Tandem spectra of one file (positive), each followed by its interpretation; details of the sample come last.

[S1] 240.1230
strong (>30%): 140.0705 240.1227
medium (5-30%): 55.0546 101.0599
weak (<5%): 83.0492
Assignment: The ion is C12H18NO4+. Confidence 0.99. tR 71 s.
Chance of each structure for C12H17NO4 [M+H]+: CCc1c(O)c(=O)ccn1CCCCC(=O)O (in silico): 17%; something else: 83%
Fragment ions: 240.1227: C12H18NO4+ precursor; 140.0705: C7H10NO2+; 101.0599: C5H9O2+; 83.0492: C5H7O+; 55.0546: C4H7+

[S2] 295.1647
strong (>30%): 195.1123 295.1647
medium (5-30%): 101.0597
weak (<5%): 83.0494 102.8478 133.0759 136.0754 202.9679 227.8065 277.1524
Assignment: The ion is C15H23N2O4+. Confidence 1.00. tR 116 s.
Fragment ions: 295.1647: C15H23N2O4+ precursor; 195.1123: C10H15N2O2+; 136.0754: C8H10NO+; 133.0759: C8H9N2+; 101.0597: C5H9O2+; 83.0494: C5H7O+

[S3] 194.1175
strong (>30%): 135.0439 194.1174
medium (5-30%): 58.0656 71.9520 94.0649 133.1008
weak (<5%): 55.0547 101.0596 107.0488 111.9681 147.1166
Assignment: The ion is C11H16NO2+. Confidence 1.00. tR 166 s.
Chance of each structure for C11H16NO2 [M]+: (4-carboxyphenyl)methyl-trimethylazanium, C[N+](C)(C)Cc1ccc(C(=O)O)cc1: 18%; (3-carboxyphenyl)methyl-trimethylazanium, C[N+](C)(C)Cc1cccc(C(=O)O)c1: 4%; something else: 78%
Fragment ions: 194.1174: C11H16NO2+ precursor; 135.0439: C8H7O2+ loss of C3H9N; 133.1008: C10H13+ loss of CH3NO2; 107.0488: C7H7O+ loss of C4H9NO; 101.0596: C5H9O2+ loss of C6H7N; 94.0649: C6H8N+; 58.0656: C3H8N+; 55.0547: C4H7+

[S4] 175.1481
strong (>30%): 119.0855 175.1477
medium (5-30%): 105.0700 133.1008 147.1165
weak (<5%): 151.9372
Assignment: The ion is C13H19+. Confidence 1.00. tR 179 s.
Fragment ions: 175.1477: C13H19+ precursor; 147.1165: C11H15+ loss of C2H4; 133.1008: C10H13+ loss of C3H6; 119.0855: C9H11+ loss of C4H8; 105.0700: C8H9+ loss of C5H10

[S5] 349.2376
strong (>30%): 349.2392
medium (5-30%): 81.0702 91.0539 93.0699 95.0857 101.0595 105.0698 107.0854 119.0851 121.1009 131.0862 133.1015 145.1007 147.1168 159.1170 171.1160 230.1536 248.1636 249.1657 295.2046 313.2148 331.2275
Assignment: The ion is C21H33O4+. Confidence 1.00. tR 210 s.
Chance of each structure: Alfadolone, CC12CC(=O)C3C(CCC4CC(O)CCC43C)C1CCC2C(=O)CO as [M+H]+: 41%; CC(=O)C1(O)CCC2C3CCC4CC(O)CCC4(C)C3C(=O)CC21C as [M+H]+: 15%; CC12CCC(O)CC1CCC1C2C(O)CC2(C)C1CCC2(O)C(=O)CO as [M+H-H2O]+: 5%; CC1(O)OC2OC3CC24C(CCC14)C1CCC2CC(O)CCC2(C)C31 as [M+H]+: 4%; CC12CCC(O)CC1CCC1C2CCC2(C)C1CC1OC12C(=O)CO as [M+H]+: 4%; something else: 31%
Fragment ions: 349.2392: C21H33O4+ precursor; 331.2275: C21H31O3+ loss of H2O; 313.2148: C21H29O2+ loss of 2 H2O; 295.2046: C21H27O+ loss of 3 H2O; 171.1160: C13H15+; 159.1170: C12H15+; 147.1168: C11H15+; 145.1007: C11H13+; 133.1015: C10H13+; 131.0862: C10H11+; 121.1009: C9H13+; 119.0851: C9H11+; 107.0854: C8H11+; 105.0698: C8H9+; 101.0595: C5H9O2+; 95.0857: C7H11+; 93.0699: C7H9+; 91.0539: C7H7+; 81.0702: C6H9+

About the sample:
Organism or sample type: Rattus
Acquired on: Q Exactive
Preparation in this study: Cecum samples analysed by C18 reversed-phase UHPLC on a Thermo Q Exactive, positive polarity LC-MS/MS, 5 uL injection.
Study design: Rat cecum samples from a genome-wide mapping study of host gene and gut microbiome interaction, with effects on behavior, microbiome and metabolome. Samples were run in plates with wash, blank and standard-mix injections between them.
Material: cecum
Method: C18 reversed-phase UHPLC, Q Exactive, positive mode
Data set: SEED - Rat Cecum
